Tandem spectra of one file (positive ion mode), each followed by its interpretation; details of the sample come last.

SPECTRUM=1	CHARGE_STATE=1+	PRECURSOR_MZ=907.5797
mz=81.032 RelativeIntensity=30
mz=165.068 RelativeIntensity=22
mz=173.020 RelativeIntensity=23
mz=177.117 RelativeIntensity=30
mz=193.125 RelativeIntensity=23
mz=216.059 RelativeIntensity=35
mz=282.275 RelativeIntensity=43
mz=291.112 RelativeIntensity=32
mz=313.273 RelativeIntensity=462 ann=C19H37O3+
mz=314.279 RelativeIntensity=106
mz=393.236 RelativeIntensity=44
mz=436.273 RelativeIntensity=40
mz=437.284 RelativeIntensity=33
mz=454.292 RelativeIntensity=1000
mz=455.297 RelativeIntensity=180
mz=590.219 RelativeIntensity=25
mz=905.392 RelativeIntensity=76
mz=907.571 RelativeIntensity=141 ann=C42H89N2O14P2+ (precursor)
-> Composition C42H89N2O14P2+; not identified further. Class: Glycerophospholipids. Observed at 5.7 min.

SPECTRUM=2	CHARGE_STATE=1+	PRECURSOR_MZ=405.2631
mz=155.083 RelativeIntensity=53
mz=159.116 RelativeIntensity=68
mz=169.101 RelativeIntensity=50
mz=197.135 RelativeIntensity=94
mz=229.157 RelativeIntensity=70
mz=305.225 RelativeIntensity=64 ann=C23H29+ loss of CH8O5
mz=323.236 RelativeIntensity=287 ann=C23H31O+ loss of CH6O4
mz=324.240 RelativeIntensity=68
mz=333.222 RelativeIntensity=76
mz=341.247 RelativeIntensity=400 ann=C23H33O2+ loss of CH2O2 + H2O
mz=342.250 RelativeIntensity=116
mz=351.229 RelativeIntensity=282 ann=C24H31O2+ loss of 3 H2O
mz=352.239 RelativeIntensity=69
mz=369.241 RelativeIntensity=1000 ann=C24H33O3+ loss of 2 H2O
mz=370.244 RelativeIntensity=192
mz=387.252 RelativeIntensity=900 ann=C24H35O4+ loss of H2O
mz=388.255 RelativeIntensity=183
mz=405.266 RelativeIntensity=127
-> Formula C24H36O5, ion [M+H]+. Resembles 3a-7,12-diketo-cholanic-acid (C12CC(=O)C3C(CC(=O)C4(C)C(C(C)CCC(=O)O)CCC34)C1(C)CCC(O)C2) but not peak for peak; possibly an isomer. Alternative with the same formula: CC(CCC(=O)O)C1CCC2C3C(=O)C(=O)C4CC(O)CCC4(C)C3CCC12C. (Steroids and steroid derivatives). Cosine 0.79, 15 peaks. Observed at 3.9 min.

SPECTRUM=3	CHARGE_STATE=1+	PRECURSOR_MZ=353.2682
mz=99.080 RelativeIntensity=128 ann=C6H11O+
mz=109.099 RelativeIntensity=31
mz=119.085 RelativeIntensity=30
mz=133.100 RelativeIntensity=34
mz=139.110 RelativeIntensity=38
mz=165.125 RelativeIntensity=200
mz=177.128 RelativeIntensity=30
mz=209.190 RelativeIntensity=86 ann=C14H25O+ loss of C7H12O3
mz=279.195 RelativeIntensity=40
mz=279.265 RelativeIntensity=49 ann=C19H35O+ loss of C2H2O3
mz=289.254 RelativeIntensity=206
mz=290.257 RelativeIntensity=49
mz=307.264 RelativeIntensity=60
mz=317.247 RelativeIntensity=671 ann=C21H33O2+ loss of 2 H2O
mz=318.254 RelativeIntensity=124 ann=C21H34O2+•
mz=335.258 RelativeIntensity=1000 ann=C21H35O3+ loss of H2O
mz=336.262 RelativeIntensity=198
mz=353.272 RelativeIntensity=62
-> Likely formula C21H36O4 ([M+H]+, ion C21H37O4+). Observed at 6.2 min.

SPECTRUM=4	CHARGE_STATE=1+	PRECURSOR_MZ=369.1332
mz=117.032 RelativeIntensity=70 ann=C8H5O+
mz=145.028 RelativeIntensity=272 ann=C9H5O2+
mz=146.033 RelativeIntensity=71
mz=149.060 RelativeIntensity=72
mz=151.038 RelativeIntensity=79 ann=C8H7O3+
mz=151.076 RelativeIntensity=80
mz=161.060 RelativeIntensity=132 ann=C10H9O2+
mz=175.075 RelativeIntensity=151 ann=C11H11O2+ loss of C10H10O4
mz=177.054 RelativeIntensity=1000 ann=C10H9O3+ loss of C11H12O3
mz=178.058 RelativeIntensity=67
mz=219.065 RelativeIntensity=141
mz=245.080 RelativeIntensity=248 ann=C14H13O4+ loss of C7H8O2
mz=246.083 RelativeIntensity=45
mz=253.085 RelativeIntensity=98 ann=C16H13O3+ loss of C5H8O3
mz=285.113 RelativeIntensity=567
mz=286.115 RelativeIntensity=63
mz=299.130 RelativeIntensity=43
mz=369.132 RelativeIntensity=770 ann=C21H21O6+ (precursor)
-> [M+H]+ of curcumin (C21H20O6); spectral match. COc1cc(C=CC(=O)CC(=O)C=Cc2ccc(O)c(OC)c2)ccc1O The spectrum does not separate it from COc1ccc(C=CC(=O)CC(=O)C=Cc2cccc(O)c2OC)cc1O. Compound class: Phenylpropanoids and polyketides > Diarylheptanoids. Observed at 4.9 min.

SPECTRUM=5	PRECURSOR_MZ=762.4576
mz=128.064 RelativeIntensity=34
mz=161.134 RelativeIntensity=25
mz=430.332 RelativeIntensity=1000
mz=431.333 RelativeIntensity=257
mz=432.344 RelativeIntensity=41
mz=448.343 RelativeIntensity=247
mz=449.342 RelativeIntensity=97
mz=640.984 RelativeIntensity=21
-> Unknown. Observed at 3.6 min.

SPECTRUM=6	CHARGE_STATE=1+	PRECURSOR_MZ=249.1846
mz=81.069 RelativeIntensity=247 ann=C6H9+ loss of C10H16O2
mz=85.027 RelativeIntensity=105 ann=C4H5O2+ loss of C12H20
mz=93.069 RelativeIntensity=314 ann=C7H9+ loss of C9H16O2
mz=95.085 RelativeIntensity=230 ann=C7H11+ loss of C9H14O2
mz=105.035 RelativeIntensity=180
mz=107.084 RelativeIntensity=188
mz=117.002 RelativeIntensity=100
mz=121.101 RelativeIntensity=896 ann=C9H13+ loss of C7H12O2
mz=122.106 RelativeIntensity=172
mz=123.073 RelativeIntensity=113
mz=131.085 RelativeIntensity=109 ann=C10H11+ loss of C6H14O2
mz=133.105 RelativeIntensity=155
mz=135.114 RelativeIntensity=377
mz=136.120 RelativeIntensity=167
mz=138.994 RelativeIntensity=92
mz=205.136 RelativeIntensity=113
mz=217.052 RelativeIntensity=117
mz=249.183 RelativeIntensity=1000 ann=C16H25O2+ (precursor)
-> Composition C16H25O2+; not identified further. Observed at 4.1 min.

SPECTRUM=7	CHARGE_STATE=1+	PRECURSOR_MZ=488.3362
mz=135.079 RelativeIntensity=126 ann=C9H11O+
mz=149.130 RelativeIntensity=113
mz=253.195 RelativeIntensity=137
mz=255.211 RelativeIntensity=240
mz=261.104 RelativeIntensity=100
mz=271.205 RelativeIntensity=360 ann=C19H27O+
mz=273.220 RelativeIntensity=335 ann=C19H29O+
mz=381.276 RelativeIntensity=135 ann=C26H37O2+ loss of C3H9NO3
mz=412.319 RelativeIntensity=185 ann=C27H42NO2+ loss of C2H4O3
mz=413.326 RelativeIntensity=116
mz=428.315 RelativeIntensity=792 ann=C27H42NO3+ loss of C2H4O2
mz=429.311 RelativeIntensity=200
mz=430.319 RelativeIntensity=115
mz=443.312 RelativeIntensity=206 ann=C28H43O4+ loss of CH3NO
mz=470.322 RelativeIntensity=147 ann=C29H44NO4+ loss of H2O
mz=472.343 RelativeIntensity=520
mz=473.327 RelativeIntensity=110
mz=488.336 RelativeIntensity=1000 ann=C29H46NO5+ (precursor)
-> Composition C29H46NO5+; not identified further. Class: Steroids and steroid derivatives. Observed at 3.8 min.

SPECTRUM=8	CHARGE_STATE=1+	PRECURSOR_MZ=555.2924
mz=87.046 RelativeIntensity=107
mz=98.981 RelativeIntensity=143
mz=102.063 RelativeIntensity=134
mz=147.043 RelativeIntensity=347 ann=C9H7O2+
mz=155.009 RelativeIntensity=980 ann=C3H8O5P+
mz=188.106 RelativeIntensity=117
mz=201.123 RelativeIntensity=104
mz=242.283 RelativeIntensity=204
mz=243.301 RelativeIntensity=104
mz=313.273 RelativeIntensity=1000 ann=C19H37O3+
mz=317.061 RelativeIntensity=134 ann=C9H18O10P+
mz=337.100 RelativeIntensity=131
mz=393.239 RelativeIntensity=325 ann=C19H38O6P+ loss of C6H10O5
mz=395.227 RelativeIntensity=97
mz=537.277 RelativeIntensity=240 ann=C25H46O10P+ loss of H2O
mz=538.299 RelativeIntensity=204
mz=552.378 RelativeIntensity=146
mz=555.299 RelativeIntensity=262
-> Composition C25H48O11P+; not identified further. This ion alone may not settle the call. Observed at 5.6 min.

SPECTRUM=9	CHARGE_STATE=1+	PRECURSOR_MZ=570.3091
mz=121.063 RelativeIntensity=52 ann=C8H9O+
mz=161.132 RelativeIntensity=121 ann=C12H17+
mz=255.207 RelativeIntensity=132
mz=337.103 RelativeIntensity=150
mz=353.184 RelativeIntensity=87
mz=365.281 RelativeIntensity=42 ann=C26H37O+
mz=394.310 RelativeIntensity=98
mz=395.309 RelativeIntensity=40
mz=412.320 RelativeIntensity=310
mz=413.321 RelativeIntensity=62
mz=430.336 RelativeIntensity=37
mz=454.333 RelativeIntensity=69 ann=C26H48NO3S+ loss of C3O5
mz=463.249 RelativeIntensity=42 ann=C26H39O5S+ loss of C3H9NO3
mz=472.341 RelativeIntensity=65 ann=C29H46NO4+ loss of H2O4S
mz=510.289 RelativeIntensity=237
mz=511.293 RelativeIntensity=98
mz=552.301 RelativeIntensity=40
mz=570.309 RelativeIntensity=1000 ann=C29H48NO8S+ (precursor)
-> Likely formula C29H47NO8S ([M+H]+, ion C29H48NO8S+). Class: Steroids and steroid derivatives. Observed at 3.8 min.

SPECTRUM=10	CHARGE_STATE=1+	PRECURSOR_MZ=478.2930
mz=85.024 RelativeIntensity=89
mz=145.050 RelativeIntensity=102
mz=155.005 RelativeIntensity=157
mz=164.940 RelativeIntensity=107
mz=171.117 RelativeIntensity=114
mz=173.064 RelativeIntensity=89
mz=181.017 RelativeIntensity=95
mz=192.152 RelativeIntensity=93
mz=207.140 RelativeIntensity=123
mz=245.231 RelativeIntensity=100
mz=251.118 RelativeIntensity=159
mz=252.142 RelativeIntensity=91
mz=306.281 RelativeIntensity=114
mz=337.272 RelativeIntensity=909 ann=C21H37O3+ loss of C2H8NO4P
mz=359.271 RelativeIntensity=86 ann=C20H40O3P+ loss of C3H5NO4
mz=460.272 RelativeIntensity=252
mz=461.289 RelativeIntensity=134
mz=478.289 RelativeIntensity=1000 ann=C23H45NO7P+ (precursor)
-> lysophosphatidylethanolamine; LPE 18:2; C23H44NO7P; [M+H]+. Observed at 5.5 min.

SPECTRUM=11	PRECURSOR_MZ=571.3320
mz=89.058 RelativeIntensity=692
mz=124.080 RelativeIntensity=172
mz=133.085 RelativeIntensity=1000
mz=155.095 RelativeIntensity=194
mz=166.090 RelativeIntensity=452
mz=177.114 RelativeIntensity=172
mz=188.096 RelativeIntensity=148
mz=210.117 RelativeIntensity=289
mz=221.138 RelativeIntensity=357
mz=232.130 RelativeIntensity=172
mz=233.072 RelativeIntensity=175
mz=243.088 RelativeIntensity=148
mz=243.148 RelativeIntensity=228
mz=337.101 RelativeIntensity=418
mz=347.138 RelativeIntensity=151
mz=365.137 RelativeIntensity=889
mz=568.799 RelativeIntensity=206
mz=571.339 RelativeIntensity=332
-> Unknown. Observed at 3.4 min.

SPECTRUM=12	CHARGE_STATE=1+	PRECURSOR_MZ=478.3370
mz=102.053 RelativeIntensity=11
mz=121.101 RelativeIntensity=10
mz=146.051 RelativeIntensity=11
mz=206.102 RelativeIntensity=14
mz=233.079 RelativeIntensity=37 ann=C13H13O4+
mz=250.255 RelativeIntensity=21
mz=268.266 RelativeIntensity=9
mz=269.132 RelativeIntensity=15
mz=280.261 RelativeIntensity=59 ann=C18H34NO+ loss of C6H14O7
mz=281.269 RelativeIntensity=12
mz=298.274 RelativeIntensity=54 ann=C18H36NO2+ loss of C6H12O6
mz=299.274 RelativeIntensity=19
mz=316.284 RelativeIntensity=423 ann=C18H38NO3+ loss of C6H10O5
mz=317.290 RelativeIntensity=102
mz=318.293 RelativeIntensity=14
mz=358.290 RelativeIntensity=20
mz=460.336 RelativeIntensity=10
mz=478.337 RelativeIntensity=1000 ann=C24H48NO8+ (precursor)
-> Likely formula C24H47NO8 ([M+H]+, ion C24H48NO8+). Observed at 4.6 min.

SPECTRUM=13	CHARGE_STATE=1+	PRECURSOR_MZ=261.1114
mz=95.048 RelativeIntensity=18
mz=105.068 RelativeIntensity=102 ann=C8H9+ loss of C7H8O4
mz=115.053 RelativeIntensity=30 ann=C9H7+ loss of C6H10O4
mz=117.067 RelativeIntensity=27
mz=121.063 RelativeIntensity=113 ann=C8H9O+ loss of C7H8O3
mz=131.048 RelativeIntensity=66 ann=C9H7O+ loss of C6H10O3
mz=132.055 RelativeIntensity=134
mz=133.061 RelativeIntensity=18
mz=135.046 RelativeIntensity=18
mz=141.070 RelativeIntensity=27
mz=145.064 RelativeIntensity=91 ann=C10H9O+ loss of C5H8O3
mz=146.067 RelativeIntensity=24
mz=149.059 RelativeIntensity=688 ann=C9H9O2+ loss of C6H8O2
mz=150.063 RelativeIntensity=79
mz=159.079 RelativeIntensity=19
mz=200.081 RelativeIntensity=40
mz=243.100 RelativeIntensity=56 ann=C15H15O3+ loss of H2O
mz=261.112 RelativeIntensity=1000 ann=C15H17O4+ (precursor)
-> Composition C15H17O4+; not identified further. Class: Prenol lipids. Observed at 3.5 min.

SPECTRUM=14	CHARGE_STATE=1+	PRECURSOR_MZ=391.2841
mz=107.086 RelativeIntensity=103 ann=C8H11+
mz=119.085 RelativeIntensity=96 ann=C9H11+
mz=133.105 RelativeIntensity=88
mz=159.115 RelativeIntensity=119 ann=C12H15+
mz=186.134 RelativeIntensity=78
mz=204.071 RelativeIntensity=81
mz=207.139 RelativeIntensity=177
mz=241.195 RelativeIntensity=88
mz=243.177 RelativeIntensity=75
mz=259.162 RelativeIntensity=103
mz=337.250 RelativeIntensity=255 ann=C24H33O+ loss of 3 H2O
mz=355.193 RelativeIntensity=69
mz=355.261 RelativeIntensity=1000 ann=C24H35O2+ loss of 2 H2O
mz=356.267 RelativeIntensity=120
mz=373.271 RelativeIntensity=456 ann=C24H37O3+ loss of H2O
mz=374.271 RelativeIntensity=81
mz=389.250 RelativeIntensity=198
mz=391.284 RelativeIntensity=241 ann=C24H39O4+ (precursor)
-> Composition C24H39O4+; not identified further. Class: Steroids and steroid derivatives. Observed at 3.6 min.

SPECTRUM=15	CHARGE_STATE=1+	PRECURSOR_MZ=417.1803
mz=105.033 RelativeIntensity=60 ann=C7H5O+
mz=107.047 RelativeIntensity=470
mz=130.065 RelativeIntensity=316 ann=C9H8N+
mz=146.058 RelativeIntensity=165
mz=188.069 RelativeIntensity=696 ann=C11H10NO2+
mz=189.076 RelativeIntensity=111
mz=205.094 RelativeIntensity=148
mz=217.073 RelativeIntensity=87
mz=233.078 RelativeIntensity=138
mz=234.088 RelativeIntensity=94
mz=294.113 RelativeIntensity=1000 ann=C21H14N2+•
mz=295.113 RelativeIntensity=89
mz=296.129 RelativeIntensity=80
mz=311.138 RelativeIntensity=826 ann=C18H19N2O3+ loss of C7H6O
mz=312.145 RelativeIntensity=147 ann=C18H20N2O3+•
mz=400.153 RelativeIntensity=649 ann=C25H22NO4+ loss of NH3
mz=401.157 RelativeIntensity=228
mz=417.178 RelativeIntensity=512 ann=C25H25N2O4+ (precursor)
-> Likely formula C25H24N2O4 ([M+H]+, ion C25H25N2O4+). Observed at 3.2 min.

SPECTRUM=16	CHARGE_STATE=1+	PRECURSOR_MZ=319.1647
mz=134.060 RelativeIntensity=159 ann=C8H8NO+ loss of C9H15NO3
mz=136.074 RelativeIntensity=53
mz=148.076 RelativeIntensity=850 ann=C9H10NO+ loss of C8H13NO3
mz=149.057 RelativeIntensity=64
mz=149.078 RelativeIntensity=87
mz=166.085 RelativeIntensity=815 ann=C9H12NO2+ loss of C8H11NO2
mz=168.098 RelativeIntensity=51
mz=176.069 RelativeIntensity=63 ann=C10H10NO2+ loss of C7H13NO2
mz=178.082 RelativeIntensity=72
mz=194.080 RelativeIntensity=1000 ann=C10H12NO3+ loss of C7H11NO
mz=195.083 RelativeIntensity=152
mz=229.133 RelativeIntensity=62 ann=C14H17N2O+ loss of C3H6O3
mz=273.158 RelativeIntensity=281 ann=C16H21N2O2+ loss of CH2O2
mz=291.174 RelativeIntensity=96
mz=301.154 RelativeIntensity=544 ann=C17H21N2O3+ loss of H2O
mz=302.100 RelativeIntensity=56
mz=302.156 RelativeIntensity=140
mz=319.162 RelativeIntensity=258
-> Likely formula C17H22N2O4 ([M+H]+, ion C17H23N2O4+). Observed at 3.3 min.

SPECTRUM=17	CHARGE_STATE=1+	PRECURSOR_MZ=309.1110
mz=91.058 RelativeIntensity=40
mz=119.049 RelativeIntensity=182 ann=C8H7O+ loss of C11H10O3
mz=121.066 RelativeIntensity=58
mz=146.912 RelativeIntensity=50
mz=147.042 RelativeIntensity=1000 ann=C9H7O2+ loss of C10H10O2
mz=148.047 RelativeIntensity=98
mz=159.148 RelativeIntensity=42
mz=171.045 RelativeIntensity=43
mz=177.127 RelativeIntensity=43
mz=187.142 RelativeIntensity=41
mz=189.050 RelativeIntensity=52
mz=190.057 RelativeIntensity=93
mz=225.091 RelativeIntensity=478
mz=226.092 RelativeIntensity=129
mz=265.229 RelativeIntensity=38
mz=291.187 RelativeIntensity=64
mz=307.179 RelativeIntensity=55
mz=309.112 RelativeIntensity=648 ann=C19H17O4+ (precursor)
-> Likely formula C19H16O4 ([M+H]+, ion C19H17O4+). Observed at 4.8 min.
Candidates for C19H16O4 [M+H]+, with the chance of each: 0.21 5-hydroxy-1,7-bis(4-hydroxyphenyl)hepta-1,4,6-trien-3-one, O=C(C=Cc1ccc(O)cc1)C=C(O)C=Cc1ccc(O)cc1; 0.19 Bisdemethoxycurcumin, O=C(C=Cc1ccc(O)cc1)CC(=O)C=Cc1ccc(O)cc1; 0.03 5-hydroxy-1,7-bis(3-hydroxyphenyl)hepta-1,4,6-trien-3-one, O=C(C=Cc1cccc(O)c1)C=C(O)C=Cc1cccc(O)c1; 0.57 none of these

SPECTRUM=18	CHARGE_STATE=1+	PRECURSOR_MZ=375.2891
mz=81.068 RelativeIntensity=81
mz=107.087 RelativeIntensity=99
mz=120.068 RelativeIntensity=99
mz=120.088 RelativeIntensity=96
mz=121.099 RelativeIntensity=83
mz=123.111 RelativeIntensity=127
mz=147.115 RelativeIntensity=204 ann=C11H15+
mz=149.060 RelativeIntensity=351 ann=C9H9O2+
mz=149.133 RelativeIntensity=140
mz=159.112 RelativeIntensity=147
mz=161.129 RelativeIntensity=292
mz=175.154 RelativeIntensity=121
mz=193.121 RelativeIntensity=92 ann=C12H17O2+ loss of C12H22O
mz=211.096 RelativeIntensity=90
mz=212.081 RelativeIntensity=90
mz=339.264 RelativeIntensity=301
mz=357.278 RelativeIntensity=1000 ann=C24H37O2+ loss of H2O
mz=358.282 RelativeIntensity=261
-> Composition C24H39O3+; not identified further. Class: Steroids and steroid derivatives. Observed at 4.9 min.

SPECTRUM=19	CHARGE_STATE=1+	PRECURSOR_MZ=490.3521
mz=135.080 RelativeIntensity=388 ann=C9H11O+
mz=147.080 RelativeIntensity=100 ann=C10H11O+
mz=149.095 RelativeIntensity=184 ann=C10H13O+
mz=161.132 RelativeIntensity=391 ann=C12H17+
mz=162.135 RelativeIntensity=86
mz=255.212 RelativeIntensity=208
mz=256.214 RelativeIntensity=78
mz=273.221 RelativeIntensity=1000 ann=C19H29O+
mz=274.223 RelativeIntensity=99
mz=383.292 RelativeIntensity=131 ann=C26H39O2+ loss of C3H9NO3
mz=395.291 RelativeIntensity=170 ann=C27H39O2+ loss of C2H9NO3
mz=396.300 RelativeIntensity=83
mz=412.319 RelativeIntensity=939 ann=C27H42NO2+ loss of C2H6O3
mz=413.323 RelativeIntensity=355
mz=443.317 RelativeIntensity=702
mz=444.318 RelativeIntensity=216
mz=472.340 RelativeIntensity=407 ann=C29H46NO4+ loss of H2O
mz=473.348 RelativeIntensity=200 ann=C29H47NO4+•
-> Likely formula C29H47NO5 ([M+H]+, ion C29H48NO5+). Class: Steroids and steroid derivatives. Observed at 3.8 min.
Candidates for C29H47NO5 [M+H]+, with the chance of each: 0.10 CC(=O)OC1CC(CO)CNC12OC1CC3C4CCC5CC(O)CCC5(C)C4CCC3(C)C1C2C (in silico); 0.90 none of these

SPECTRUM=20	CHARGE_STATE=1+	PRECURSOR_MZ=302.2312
mz=85.028 RelativeIntensity=393 ann=C4H5O2+
mz=95.086 RelativeIntensity=22 ann=C7H11+
mz=113.095 RelativeIntensity=36 ann=C7H13O+ loss of C9H19NO3
mz=123.114 RelativeIntensity=26
mz=126.093 RelativeIntensity=20
mz=137.060 RelativeIntensity=22
mz=144.103 RelativeIntensity=30
mz=145.052 RelativeIntensity=28
mz=159.134 RelativeIntensity=31
mz=203.936 RelativeIntensity=21
mz=243.158 RelativeIntensity=112 ann=C13H23O4+ loss of C3H9N
mz=257.059 RelativeIntensity=28
mz=260.068 RelativeIntensity=20
mz=263.711 RelativeIntensity=20
mz=267.053 RelativeIntensity=21
mz=283.089 RelativeIntensity=20
mz=294.912 RelativeIntensity=24
mz=302.231 RelativeIntensity=1000 ann=C16H32NO4+ (precursor)
-> Composition C16H32NO4+; not identified further. Class: Fatty Acyls. Observed at 3.7 min.

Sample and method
Organism or sample type: Homo sapiens
Mass spectrometer: maXis
Material: feces
Study: Danone fermentation study
Tags: fecal, fermentation, fermented foods
Repository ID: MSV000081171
